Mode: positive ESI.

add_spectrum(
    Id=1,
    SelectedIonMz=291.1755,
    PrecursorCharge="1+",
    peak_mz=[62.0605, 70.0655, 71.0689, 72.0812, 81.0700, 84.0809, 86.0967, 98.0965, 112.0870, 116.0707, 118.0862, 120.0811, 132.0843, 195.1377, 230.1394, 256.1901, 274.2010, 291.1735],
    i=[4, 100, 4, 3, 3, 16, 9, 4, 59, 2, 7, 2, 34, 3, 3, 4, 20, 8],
    label=["C2H8NO+", "C4H8N+", "", "", "", "C5H10N+", "C5H12N+", "C6H12N+", "", "", "C5H12NO2+", "", "C6H14NS+", "", "", "", "", "C13H27N2O3S+ precursor"]
)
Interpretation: Likely formula C13H26N2O3S ([M+H]+, ion C13H27N2O3S+). RT = 116 s

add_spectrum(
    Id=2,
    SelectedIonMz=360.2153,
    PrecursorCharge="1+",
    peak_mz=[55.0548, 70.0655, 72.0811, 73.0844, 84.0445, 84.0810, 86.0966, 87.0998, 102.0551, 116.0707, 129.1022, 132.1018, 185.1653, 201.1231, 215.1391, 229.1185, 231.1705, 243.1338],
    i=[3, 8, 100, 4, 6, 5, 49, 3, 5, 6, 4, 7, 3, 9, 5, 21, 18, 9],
    label=["", "C4H8N+", "C4H10N+", "", "C4H6NO+", "C5H10N+", "C5H12N+", "", "C4H8NO2+", "C5H10NO2+", "C6H13N2O+", "C6H14NO2+", "", "C9H17N2O3+", "C10H19N2O3+", "C10H17N2O4+", "C11H23N2O3+", "C11H19N2O4+"]
)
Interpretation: Likely formula C16H29N3O6 ([M+H]+, ion C16H30N3O6+). Class: Carboxylic acids and derivatives. RT = 119 s

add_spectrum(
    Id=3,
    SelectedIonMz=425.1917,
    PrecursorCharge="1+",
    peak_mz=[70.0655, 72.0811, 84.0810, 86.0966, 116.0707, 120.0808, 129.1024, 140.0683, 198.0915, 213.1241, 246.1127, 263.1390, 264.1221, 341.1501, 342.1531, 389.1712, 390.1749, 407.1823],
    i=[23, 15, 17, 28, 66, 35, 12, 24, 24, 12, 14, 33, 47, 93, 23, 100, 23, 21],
    label=["C4H8N+", "C4H10N+", "C5H10N+", "C5H12N+", "C5H10NO2+", "C8H10N+", "C6H13N2O+", "", "C13H12NO+", "C10H17N2O3+", "C14H16NO3+", "C14H19N2O3+", "C14H18NO4+", "C19H21N2O4+ (loss of CH8O4)", "", "C20H25N2O6+ (loss of 2 H2O)", "", "C20H27N2O7+ (loss of H2O)"]
)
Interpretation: Likely formula C20H28N2O8 ([M+H]+, ion C20H29N2O8+). Class: Carboxylic acids and derivatives. RT = 119 s.
Candidates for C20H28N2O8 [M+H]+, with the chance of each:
- O=C(CNC(Cc1ccccc1)C(=O)N1CCCC1C(=O)O)C(O)C(O)C(O)CO (in silico), p=0.13
- O=C(O)C1CCCN1C(=O)C(Cc1ccccc1)NCC1(O)OC(CO)C(O)C1O (in silico), p=0.04
- not listed, p=0.83

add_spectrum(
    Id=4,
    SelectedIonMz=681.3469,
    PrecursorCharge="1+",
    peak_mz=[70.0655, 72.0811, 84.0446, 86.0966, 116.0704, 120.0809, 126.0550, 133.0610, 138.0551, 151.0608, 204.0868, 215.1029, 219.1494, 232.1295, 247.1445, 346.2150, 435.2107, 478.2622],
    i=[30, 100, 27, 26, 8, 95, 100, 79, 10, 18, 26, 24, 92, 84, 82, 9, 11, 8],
    label=["C4H8N+", "C4H10N+", "C4H6NO+", "C5H12N+", "C5H10NO2+", "C8H10N+", "C6H8NO2+", "C4H9N2O3+", "C7H8NO2+", "", "C8H14NO5+", "C9H15N2O4+", "C13H19N2O+", "C9H18N3O4+", "C14H19N2O2+", "", "", ""]
)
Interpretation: Likely formula C31H48N6O11 ([M+H]+, ion C31H49N6O11+). Class: Carboxylic acids and derivatives. RT = 121 s.
Candidates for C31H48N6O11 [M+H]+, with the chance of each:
- CC(=O)NC1C(NC(=O)CC(NC(=O)C(NC(=O)C(NC(=O)C(N)Cc2ccccc2)C(C)C)C(C)C)C(=O)O)OC(CO)C(O)C1O (in silico), p=0.22
- not listed, p=0.78

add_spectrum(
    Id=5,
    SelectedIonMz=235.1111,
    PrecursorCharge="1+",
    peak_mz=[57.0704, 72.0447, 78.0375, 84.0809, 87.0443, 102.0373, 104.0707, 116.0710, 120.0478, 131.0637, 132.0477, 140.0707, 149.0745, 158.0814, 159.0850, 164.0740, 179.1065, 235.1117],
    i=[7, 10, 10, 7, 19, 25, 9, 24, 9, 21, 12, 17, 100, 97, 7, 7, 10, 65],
    label=["C4H9+", "C3H6NO+", "C2H8NS+", "C5H10N+", "C4H7O2+", "C4H8NS+", "C4H10NO2+", "C5H10NO2+", "C4H10NOS+", "C5H11N2S+", "C5H10NOS+", "C7H10NO2+ (loss of C2H9NOS)", "C5H13N2OS+ (loss of C4H6O2)", "C7H12NO3+ (loss of C2H7NS)", "", "C6H14NO2S+ (loss of C3H5NO)", "", "C9H19N2O3S+ precursor"]
)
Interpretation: Likely formula C9H18N2O3S ([M+H]+, ion C9H19N2O3S+). RT = 123 s.
Candidates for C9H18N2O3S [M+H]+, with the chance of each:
- CC(O)CC(=O)NCCC(=O)NCCS (in silico), p=0.13
- not listed, p=0.87

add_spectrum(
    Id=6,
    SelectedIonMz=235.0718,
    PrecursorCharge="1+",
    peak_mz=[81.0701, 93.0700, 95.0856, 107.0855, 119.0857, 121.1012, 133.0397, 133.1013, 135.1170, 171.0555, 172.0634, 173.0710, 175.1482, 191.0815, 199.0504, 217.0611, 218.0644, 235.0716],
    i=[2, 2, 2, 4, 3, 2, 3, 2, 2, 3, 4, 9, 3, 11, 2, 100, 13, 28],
    label=["", "", "", "", "", "", "", "", "", "", "", "C10H9N2O+ (loss of CH2O3)", "", "C10H11N2O2+ (loss of CO2)", "", "C11H9N2O3+ (loss of H2O)", "", "C11H11N2O4+ precursor"]
)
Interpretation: Likely formula C11H10N2O4 ([M+H]+, ion C11H11N2O4+). RT = 129 s

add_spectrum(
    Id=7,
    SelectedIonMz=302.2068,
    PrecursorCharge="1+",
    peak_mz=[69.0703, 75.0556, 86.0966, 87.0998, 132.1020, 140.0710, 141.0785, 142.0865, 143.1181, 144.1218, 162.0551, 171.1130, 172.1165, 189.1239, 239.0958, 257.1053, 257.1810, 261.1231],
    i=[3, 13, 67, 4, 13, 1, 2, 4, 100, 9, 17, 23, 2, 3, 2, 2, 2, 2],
    label=["", "", "C5H12N+", "", "C6H14NO2+", "", "", "", "C7H15N2O+", "", "", "", "", "", "", "", "", ""]
)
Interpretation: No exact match. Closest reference: ValylIsoleucine, CCC(C)C(NC(=O)C(N)C(C)C)C(=O)O ([M+H]+ 231.1703), shifted by +71.0371 (+C3H5NO). That gives C14H27N3O4 ([M+H]+). The scaffold is a hypothesis. RT = 134 s

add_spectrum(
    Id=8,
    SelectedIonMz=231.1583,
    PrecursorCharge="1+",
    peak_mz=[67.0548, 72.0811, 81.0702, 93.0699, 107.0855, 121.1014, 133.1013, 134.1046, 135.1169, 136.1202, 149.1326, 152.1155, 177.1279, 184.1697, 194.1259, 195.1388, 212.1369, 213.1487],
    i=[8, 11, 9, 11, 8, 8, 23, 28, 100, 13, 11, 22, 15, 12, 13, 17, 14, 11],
    label=["C5H7+", "", "C6H9+", "C7H9+", "C8H11+", "C9H13+", "C10H13+ (loss of C2H10O4)", "", "C10H15+ (loss of C2H8O4)", "", "C11H17+ (loss of CH6O4)", "", "C12H17O+ (loss of 3 H2O)", "", "", "C12H19O2+ (loss of 2 H2O)", "", "C12H21O3+ (loss of H2O)"]
)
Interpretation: Likely formula C12H22O4 ([M+H]+, ion C12H23O4+). RT = 138 s

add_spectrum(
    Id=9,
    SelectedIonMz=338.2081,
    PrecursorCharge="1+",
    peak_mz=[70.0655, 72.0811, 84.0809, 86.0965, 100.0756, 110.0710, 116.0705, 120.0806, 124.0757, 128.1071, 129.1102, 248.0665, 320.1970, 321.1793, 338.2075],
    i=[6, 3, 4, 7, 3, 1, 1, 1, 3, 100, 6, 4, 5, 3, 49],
    label=["C4H8N+", "", "C5H10N+", "C5H12N+", "", "", "", "", "", "C7H14NO+", "", "", "C17H26N3O3+ (loss of H2O)", "", "C17H28N3O4+ precursor"]
)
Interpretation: Best ion formula, uncertain: C17H28N3O4+. RT = 142 s

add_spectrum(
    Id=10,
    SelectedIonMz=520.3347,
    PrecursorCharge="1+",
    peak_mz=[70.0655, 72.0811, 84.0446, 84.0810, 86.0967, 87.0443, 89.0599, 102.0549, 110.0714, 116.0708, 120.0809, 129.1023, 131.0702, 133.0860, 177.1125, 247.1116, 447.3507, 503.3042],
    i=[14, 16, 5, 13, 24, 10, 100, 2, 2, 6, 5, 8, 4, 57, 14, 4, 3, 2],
    label=["", "", "", "", "", "C4H7O2+", "C4H9O2+", "", "", "", "", "", "", "C6H13O3+", "C8H17O4+", "C18H15O+", "", ""]
)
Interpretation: Ion formula C22H50NO12+; adduct and structure open. RT = 144 s

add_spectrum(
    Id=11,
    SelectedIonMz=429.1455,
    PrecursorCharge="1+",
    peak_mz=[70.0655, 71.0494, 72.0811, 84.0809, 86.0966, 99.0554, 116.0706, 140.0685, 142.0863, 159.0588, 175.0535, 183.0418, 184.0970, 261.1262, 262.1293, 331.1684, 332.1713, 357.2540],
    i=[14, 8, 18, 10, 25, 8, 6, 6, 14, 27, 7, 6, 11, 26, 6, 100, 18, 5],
    label=["C4H8N+", "C4H7O+", "C4H10N+", "C5H10N+", "C5H12N+", "C4H7N2O+", "C5H10NO2+", "", "C7H12NO2+", "C6H11N2OS+", "", "C5H12O5P+", "C9H14NO3+", "", "", "C15H27N2O4S+ (loss of H3PO4)", "", ""]
)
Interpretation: Likely formula C15H29N2O8PS ([M+H]+, ion C15H30N2O8PS+). Class: Carboxylic acids and derivatives. RT = 146 s.
Candidates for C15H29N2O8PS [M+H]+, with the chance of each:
- butanoyl-4'-phosphopantetheine, CCCC(=O)SCCNC(=O)CCNC(=O)C(O)C(C)(C)COP(=O)(O)O, p=0.48
- not listed, p=0.52

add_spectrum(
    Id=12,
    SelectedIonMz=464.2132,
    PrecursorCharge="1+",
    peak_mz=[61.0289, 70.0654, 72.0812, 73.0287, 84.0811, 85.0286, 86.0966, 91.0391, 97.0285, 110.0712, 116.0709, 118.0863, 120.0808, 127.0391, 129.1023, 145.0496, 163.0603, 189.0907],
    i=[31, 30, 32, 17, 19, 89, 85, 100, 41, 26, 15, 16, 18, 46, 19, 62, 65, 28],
    label=["C2H5O2+", "", "", "C3H5O2+", "", "C4H5O2+", "", "C3H7O3+", "C5H5O2+", "", "", "", "", "C6H7O3+", "", "C6H9O4+", "C6H11O5+", "C12H13O2+"]
)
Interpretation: Ion formula C20H34NO11+; adduct and structure open. Class: Organooxygen compounds. RT = 148 s

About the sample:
Species: Mus musculus
Acquired on: Q Exactive
Strain: C57BL/6N
Material: feces
Method: C18 UHPLC, Q Exactive, positive mode
Title: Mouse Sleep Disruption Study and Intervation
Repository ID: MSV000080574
